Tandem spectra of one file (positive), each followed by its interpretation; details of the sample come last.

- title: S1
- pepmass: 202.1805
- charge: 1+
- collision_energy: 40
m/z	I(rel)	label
57.070	25	C4H9+
62.060	152	C2H8NO+
72.985	22
84.081	37	C5H10N+ tetrahydropyridinium (piperidine type)
85.065	46	C5H9O+
102.092	560	C5H12NO+
198.119	25
202.181	999	precursor
Call: Putatively 4-Hydroxy-1-(2-hydroxyethyl)-2,2,6,6-tetramethylpiperidine (C11H23NO2, [M+H]+): CC1(C)CC(O)CC(C)(C)N1CCO. tR 1232 s.

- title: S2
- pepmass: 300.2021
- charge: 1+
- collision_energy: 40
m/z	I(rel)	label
80.897	107
85.937	111
89.060	999	C4H9O2+
91.054	136	C7H7+
109.103	127
110.061	144
124.112	213
133.086	542	C6H13O3+
152.107	330	C9H14NO+
177.113	250
209.979	122
283.176	934	C12H27O7+ loss of NH3
Call: Ion formula C12H30NO7+; adduct and structure open. Likely class: Organooxygen compounds. (p = 0.99). tR 1232 s.

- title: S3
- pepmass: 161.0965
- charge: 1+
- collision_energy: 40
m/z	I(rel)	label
79.055	39	C6H7+ loss of C5H6O
105.034	58	C7H5O+ loss of C4H8
105.070	162	C8H9+ loss of C3H4O
117.070	38	C9H9+ loss of C2H4O
119.086	105	C9H11+ loss of C2H2O
128.849	37
131.086	41	C10H11+ loss of CH2O
133.065	421	C9H9O+ loss of C2H4
133.102	122	C10H13+ loss of CO
143.086	49	C11H11+ loss of H2O
146.073	68	C10H10O+•
161.096	999	precursor
Call: Ion formula C11H13O+; adduct and structure open. (p = 1.00). tR 1232 s.

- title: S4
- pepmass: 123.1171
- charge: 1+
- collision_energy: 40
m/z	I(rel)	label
77.922	253
81.070	999	C6H9+ loss of C3H6
95.086	345	C7H11+ loss of C2H4
123.117	460	precursor
Call: Ion formula C9H15+; adduct and structure open. (p = 0.97). tR 1232 s.

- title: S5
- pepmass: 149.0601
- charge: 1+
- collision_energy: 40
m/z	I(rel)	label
65.039	488	C5H5+ loss of C4H4O2
93.034	223	C6H5O+ loss of C3H4O
105.034	78	C7H5O+ loss of C2H4O
111.044	117	C6H7O2+ loss of C3H2
121.029	999	C7H5O2+ loss of C2H4
121.040	341
149.060	72	precursor
Call: Ion formula C9H9O2+; adduct and structure open. (p = 1.00). tR 1233 s.
Chance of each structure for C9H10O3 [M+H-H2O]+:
- Ethyl salicylate, CCOC(=O)c1ccccc1O (0.23)
- 2-Ethoxybenzoic acid, CCOc1ccccc1C(=O)O (0.03)
- other (0.74)

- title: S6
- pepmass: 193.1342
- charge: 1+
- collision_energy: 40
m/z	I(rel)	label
72.081	177	C4H10N+
82.065	69	C5H8N+
97.089	196
107.086	68	C8H11+ loss of C3H6N2O
110.060	147	C6H8NO+ loss of C5H9N
115.965	174
123.012	56
124.113	109	C8H14N+ loss of C3H3NO
125.084	81
148.113	92	C10H14N+ loss of CH3NO
149.097	55	C10H13O+ loss of CH4N2
165.139	543	C10H17N2+ loss of CO
176.108	88	C11H14NO+ loss of NH3
193.134	999	precursor
Call: Ion formula C11H17N2O+; adduct and structure open. (p = 0.94). tR 1234 s.

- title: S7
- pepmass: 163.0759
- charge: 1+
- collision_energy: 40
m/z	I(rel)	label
57.070	64
89.060	70
105.034	999	C7H5O+ loss of C3H6O
107.086	32
163.075	282	precursor
Call: Ion formula C10H11O2+; adduct and structure open. (p = 1.00). tR 1234 s.
Chance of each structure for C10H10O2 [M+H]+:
- Allyl benzoate, C=CCOC(=O)c1ccccc1 (0.20)
- Benzoylacetone, CC(=O)CC(=O)c1ccccc1 (0.10)
- cyclopropyl benzoate, O=C(OC1CC1)c1ccccc1 (0.06)
- other (0.64)

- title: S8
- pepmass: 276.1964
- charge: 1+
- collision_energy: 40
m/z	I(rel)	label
57.070	190	C4H9+
161.097	88	C11H13O+
177.128	70	C12H17O+ loss of C5H9NO
178.124	84	C11H16NO+ loss of C6H10O
202.134	33
217.159	70	C15H21O+ loss of C2H5NO
218.157	32
220.134	54	C13H18NO2+ loss of C4H8
233.191	134	C16H25O+ loss of HNCO
234.186	999	C15H24NO+ loss of C2H2O
259.169	45
276.197	320	precursor
Call: Ion formula C17H26NO2+; adduct and structure open. (p = 0.93). tR 1235 s.
Chance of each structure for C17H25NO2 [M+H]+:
- CC(C)(C)c1cc(C2CC(=O)N2)cc(C(C)(C)C)c1O (in silico) (0.10)
- 3-(3,5-ditert-butyl-2-hydroxyphenyl)prop-2-enamide, CC(C)(C)c1cc(C=CC(N)=O)c(O)c(C(C)(C)C)c1 (0.03)
- other (0.87)

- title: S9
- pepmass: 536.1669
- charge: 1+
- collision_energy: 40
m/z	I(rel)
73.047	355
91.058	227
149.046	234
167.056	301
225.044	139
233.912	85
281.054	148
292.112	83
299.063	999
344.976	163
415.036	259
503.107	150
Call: Unknown. tR 1235 s.

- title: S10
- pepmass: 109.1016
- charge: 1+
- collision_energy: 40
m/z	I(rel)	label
50.045	51
64.950	50
67.054	881	C5H7+ loss of C3H6
67.881	49
79.054	54	C6H7+ loss of C2H6
81.070	302	C6H9+ loss of C2H4
87.053	55
109.102	999	precursor
Call: Ion formula C8H13+; adduct and structure open. (p = 1.00). tR 1235 s.

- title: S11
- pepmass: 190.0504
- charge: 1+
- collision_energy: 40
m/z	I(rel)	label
98.060	121
116.071	215
121.029	114	C7H5O2+ loss of C3H3NO
149.024	999	C8H5O3+ loss of C2H3N
Call: Best ion formula, uncertain: C10H8NO3+. (p = 0.86). tR 1236 s.

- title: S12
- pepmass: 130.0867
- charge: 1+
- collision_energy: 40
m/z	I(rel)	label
57.070	766	C4H9+ loss of C2H3NO2
74.096	999	C4H12N+ loss of C2O2
84.045	540	C4H6NO+ loss of C2H6O
Call: C6H12NO2+; most likely C6H11NO2 as [M+H]+. No structure assigned. (p = 0.95). tR 1236 s.
Chance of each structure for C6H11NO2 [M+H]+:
- Pipecolic acid, O=C(O)C1CCCCN1 (0.38)
- N-(2-methylpropyl)-2-oxoacetamide, CC(C)CNC(=O)C=O (0.04)
- other (0.58)

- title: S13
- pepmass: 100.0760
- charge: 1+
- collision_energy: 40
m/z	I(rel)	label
55.055	34	C4H7+ loss of CH3NO
58.029	39	C2H4NO+ loss of C3H6
72.045	30	C3H6NO+ loss of C2H4
100.076	999	precursor
Call: Ion formula C5H10NO+; adduct and structure open. (p = 0.99). tR 1236 s.
Chance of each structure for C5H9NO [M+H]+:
- 1-propan-2-ylaziridin-2-one, CC(C)N1CC1=O (0.26)
- 4-methyl-5,6-dihydro-4H-1,3-oxazine, CC1CCOC=N1 (0.05)
- other (0.69)

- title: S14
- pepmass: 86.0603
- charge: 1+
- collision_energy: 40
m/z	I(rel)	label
58.065	43	C3H8N+ loss of CO
69.034	44	C4H5O+ loss of NH3
71.073	39
86.060	999	precursor
Call: Ion formula C4H8NO+; adduct and structure open. May be an in-source fragment. (p = 1.00). tR 1237 s.

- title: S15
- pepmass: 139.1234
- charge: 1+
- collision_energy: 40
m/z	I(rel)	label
59.943	57
98.097	102	C6H12N+ loss of C2H3N
111.092	125	C6H11N2+ loss of C2H4
139.123	999	precursor
Call: Ion formula C8H15N2+; adduct and structure open. (p = 0.99). tR 1237 s.

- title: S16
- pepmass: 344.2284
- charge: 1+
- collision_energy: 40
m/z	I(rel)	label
65.081	192
89.060	999	C4H9O2+
120.923	192
133.086	660	C6H13O3+
135.075	191
177.113	266	C8H17O4+
320.904	523
327.202	816	C14H31O8+ loss of NH3
338.912	426
Call: [M+NH4]+ of C14H30O8: heptaethylene glycol, OCCOCCOCCOCCOCCOCCOCCO, or an isomer much like it. Likely class: Organooxygen compounds. (p = 0.92). tR 1237 s.
Chance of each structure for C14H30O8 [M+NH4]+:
- heptaethylene glycol, OCCOCCOCCOCCOCCOCCOCCO (0.49)
- other (0.51)

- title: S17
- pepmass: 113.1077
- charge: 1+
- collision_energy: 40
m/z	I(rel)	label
70.065	802	C4H8N+ loss of C2H5N
72.081	173	C4H10N+ loss of C2H3N
79.054	224
96.081	999	C6H10N+ loss of NH3
113.108	553	precursor
Call: C6H13N2+; most likely C6H12N2 as [M+H]+. No structure assigned. (p = 0.95). tR 1238 s.

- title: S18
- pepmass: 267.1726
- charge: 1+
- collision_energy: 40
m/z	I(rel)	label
57.070	31
88.979	53
98.985	999	H4O4P+
112.076	50
155.047	97	C4H12O4P+
211.110	56	C8H20O4P+ loss of C4H8
267.172	31	precursor
Call: [M+H]+ of C12H27O4P: Tributyl phosphate, CCCCOP(=O)(OCCCC)OCCCC. Likely class: Organic phosphoric acids and derivatives. (p = 0.91). tR 1238 s.
Chance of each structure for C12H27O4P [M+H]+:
- Tributyl phosphate, CCCCOP(=O)(OCCCC)OCCCC (0.91)
- other (0.09)

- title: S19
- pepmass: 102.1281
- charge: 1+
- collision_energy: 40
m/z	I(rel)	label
58.066	87	C3H8N+ loss of C3H8
60.081	59	C3H10N+ loss of C3H6
74.060	65
74.097	109	C4H12N+ loss of C2H4
102.128	999	precursor
Call: Ion formula C6H16N+; adduct and structure open. Likely class: Organonitrogen compounds. (p = 1.00). tR 1238 s.

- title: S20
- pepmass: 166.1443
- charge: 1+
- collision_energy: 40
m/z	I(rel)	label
59.050	263	C3H7O+
73.065	999	C4H9O+ loss of C3H11NO2
79.054	69	C6H7+ loss of CH13NO3
107.049	324
115.965	150
120.081	366
121.102	83
149.024	94
Call: C7H20NO3+; most likely C7H16O3 as [M+NH4]+. No structure assigned. Likely class: Organooxygen compounds. (p = 0.91). tR 1238 s.
Chance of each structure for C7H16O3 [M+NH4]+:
- 1-(1-methoxypropan-2-yloxy)propan-2-ol, COCC(C)OCC(C)O (0.13)
- 1-(2-methoxypropoxy)propan-2-ol, COC(C)COCC(C)O (0.04)
- 2-(1-methoxypropan-2-yloxy)propan-1-ol, COCC(C)OC(C)CO (0.04)
- 1-ethoxy-2-(2-methoxyethoxy)ethane, CCOCCOCCOC (0.03)
- other (0.76)

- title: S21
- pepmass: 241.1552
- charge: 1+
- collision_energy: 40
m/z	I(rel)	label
71.049	32
125.108	705	C7H13N2+
126.092	113	C7H12NO+
170.023	43
171.113	999	C8H15N2O2+ loss of C4H6O
175.001	31
195.140	42
241.156	783	precursor
Call: Ion formula C12H21N2O3+; adduct and structure open. Likely class: Carboxylic acids and derivatives. (p = 0.91). tR 1239 s.

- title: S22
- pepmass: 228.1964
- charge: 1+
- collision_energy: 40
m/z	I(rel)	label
55.055	320	C4H7+
57.070	196	C4H9+
67.054	340	C5H7+
69.034	212	C4H5O+
69.070	374	C5H9+
81.070	569	C6H9+
83.086	481	C6H11+
95.086	999	C7H11+
109.101	669	C8H13+
175.149	494	C13H19+ loss of 2 H2O + NH3
193.159	383	C13H21O+ loss of H2O + NH3
210.112	580
211.171	237
228.198	239	precursor
Call: Ion formula C13H26NO2+; adduct and structure open. (p = 1.00). tR 1240 s.

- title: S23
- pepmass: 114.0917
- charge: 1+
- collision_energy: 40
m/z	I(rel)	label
55.055	316	C4H7+ loss of C2H5NO
72.081	687	C4H10N+ loss of C2H2O
97.084	213
98.060	999	C5H8NO+ loss of CH4
Call: Ion formula C6H12NO+; adduct and structure open. (p = 0.97). tR 1240 s.
Chance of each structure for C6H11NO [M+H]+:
- 1-(2,3-dimethylaziridin-1-yl)ethanone, CC(=O)N1C(C)C1C (0.30)
- 1-(2,2-dimethylaziridin-1-yl)ethanone, CC(=O)N1CC1(C)C (0.16)
- N-acetylpyrrolidine, CC(=O)N1CCCC1 (0.06)
- other (0.48)

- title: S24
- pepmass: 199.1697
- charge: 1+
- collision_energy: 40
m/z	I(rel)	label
55.054	135	C4H7+
57.070	73	C4H9+
69.070	999	C5H9+
71.049	108	C4H7O+
74.096	95
83.086	91	C6H11+
111.117	878	C8H15+ loss of C4H8O2
116.962	85
126.981	72
128.996	130
145.026	80
158.154	100
190.030	104
190.049	227
Call: Ion formula C12H23O2+; adduct and structure open. (p = 1.00). tR 1241 s.

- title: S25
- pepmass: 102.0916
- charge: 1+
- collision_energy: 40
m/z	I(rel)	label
52.023	143
58.065	198	C3H8N+ loss of C2H4O
60.081	140	C3H10N+ loss of C2H2O
74.060	199	C3H8NO+ loss of C2H4
74.097	269	C4H12N+ loss of CO
102.091	999	precursor
Call: Ion formula C5H12NO+; adduct and structure open. May be an in-source fragment. (p = 1.00). tR 1241 s.

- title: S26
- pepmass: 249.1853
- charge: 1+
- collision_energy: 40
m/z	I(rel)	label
65.075	39
79.055	42	C6H7+
81.070	36
117.070	45	C9H9+
118.078	198	C9H10+•
133.065	200	C9H9O+
133.102	52	C10H13+
145.102	62	C11H13+
150.067	174	C9H10O2+•
160.125	93
161.096	999	C11H13O+ loss of C5H12O
176.120	148	C12H16O+•
223.858	38
249.186	224	precursor
Call: Ion formula C16H25O2+; adduct and structure open. (p = 0.98). tR 1241 s.

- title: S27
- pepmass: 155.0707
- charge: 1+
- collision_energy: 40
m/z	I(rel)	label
55.055	241	C4H7+
67.054	828	C5H7+ loss of C3H4O3
81.070	267	C6H9+ loss of C2H2O3
83.049	312	C5H7O+ loss of C3H4O2
85.065	105	C5H9O+ loss of C3H2O2
95.086	168
98.984	165
99.044	157	C5H7O2+ loss of C3H4O
109.101	511
111.044	177	C6H7O2+ loss of C2H4O
113.060	193	C6H9O2+ loss of C2H2O
114.092	247
127.075	189	C7H11O2+ loss of CO
155.071	999	precursor
Call: Ion formula C8H11O3+; adduct and structure open. (p = 0.96). tR 1241 s.

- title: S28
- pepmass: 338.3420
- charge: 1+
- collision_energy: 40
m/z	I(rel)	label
55.055	139	C4H7+
57.070	224	C4H9+
69.070	312	C5H9+
71.086	128	C5H11+
81.070	117	C6H9+
83.086	265	C6H11+
93.070	97	C7H9+
95.086	154	C7H11+
97.101	224	C7H13+
109.101	94	C8H13+
135.117	98	C10H15+
303.305	118	C22H39+ loss of H2O + NH3
321.316	201	C22H41O+ loss of NH3
338.342	999	precursor
Call: FA 22:1 amide, C22H43NO, [M+H]+ (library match). (fatty acid amide). tR 1242 s.

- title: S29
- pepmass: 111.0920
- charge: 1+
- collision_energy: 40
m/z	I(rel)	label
55.055	38	C4H7+ loss of C2H4N2
69.070	69	C5H9+ loss of CH2N2
70.065	169	C4H8N+ loss of C2H3N
72.090	19
83.049	21
83.060	93	C4H7N2+ loss of C2H4
111.092	999	precursor
Call: Ion formula C6H11N2+; adduct and structure open. (p = 1.00). tR 1242 s.

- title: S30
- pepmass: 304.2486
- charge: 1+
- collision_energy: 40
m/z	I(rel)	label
58.065	261
69.070	511	C5H9+
91.054	999	C7H7+
111.117	940	C8H15+
113.061	51	C6H9O2+
117.883	42
166.901	43
199.171	217	C12H23O2+
200.916	44
212.238	289	C14H30N+ loss of C2H4O4
273.816	47
Call: Ion formula C16H34NO4+; adduct and structure open. Likely class: Carboxylic acids and derivatives. (p = 0.99). tR 1242 s.

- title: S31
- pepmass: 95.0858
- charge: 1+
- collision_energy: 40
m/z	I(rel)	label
55.055	226	C4H7+ loss of C3H4
67.054	567	C5H7+ loss of C2H4
68.050	130
93.070	107
95.086	999	precursor
Call: Ion formula C7H11+; adduct and structure open. (p = 0.99). tR 1242 s.

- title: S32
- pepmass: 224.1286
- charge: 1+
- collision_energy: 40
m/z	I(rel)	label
79.054	105	C6H7+
91.054	65	C7H7+
93.070	454	C7H9+
112.051	55
119.050	62	C8H7O+
121.065	193	C8H9O+
149.024	170
150.027	305
165.055	309	C9H9O3+ loss of C3H9N
178.059	57
196.134	66	C11H18NO2+ loss of CO
218.860	56
224.128	999	precursor
Call: Ion formula C12H18NO3+; adduct and structure open. (p = 0.99). tR 1242 s.

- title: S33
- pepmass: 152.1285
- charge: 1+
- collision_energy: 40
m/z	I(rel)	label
59.049	221	C3H7O+ loss of C3H11NO2
73.065	999	C4H9O+ loss of C2H9NO2
89.060	433	C4H9O2+ loss of C2H9NO
90.063	175
93.070	40
107.050	47
109.101	37
111.044	35
117.091	85	C6H13O2+ loss of H2O + NH3
135.102	303	C6H15O3+ loss of NH3
Call: C6H18NO3+; most likely C6H14O3 as [M+NH4]+. No structure assigned. Likely class: Organooxygen compounds. (p = 0.96). tR 1243 s.
Chance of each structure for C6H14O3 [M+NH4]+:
- 2-(2-Ethoxyethoxy)ethanol, CCOCCOCCO (0.60)
- other (0.40)

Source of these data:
MS platform: Thermo Q Exactive HF-X Orbitrap
Preparation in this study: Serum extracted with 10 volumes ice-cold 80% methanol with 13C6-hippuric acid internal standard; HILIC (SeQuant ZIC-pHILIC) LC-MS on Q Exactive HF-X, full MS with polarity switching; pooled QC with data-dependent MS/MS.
Method: positive ion data-dependent MS/MS
Run type: pooled QC
This injection: chromatography: HILIC; SeQuant ZIC- pHILIC (150 x 2.1mm,5um); material: Blood (serum)
Project: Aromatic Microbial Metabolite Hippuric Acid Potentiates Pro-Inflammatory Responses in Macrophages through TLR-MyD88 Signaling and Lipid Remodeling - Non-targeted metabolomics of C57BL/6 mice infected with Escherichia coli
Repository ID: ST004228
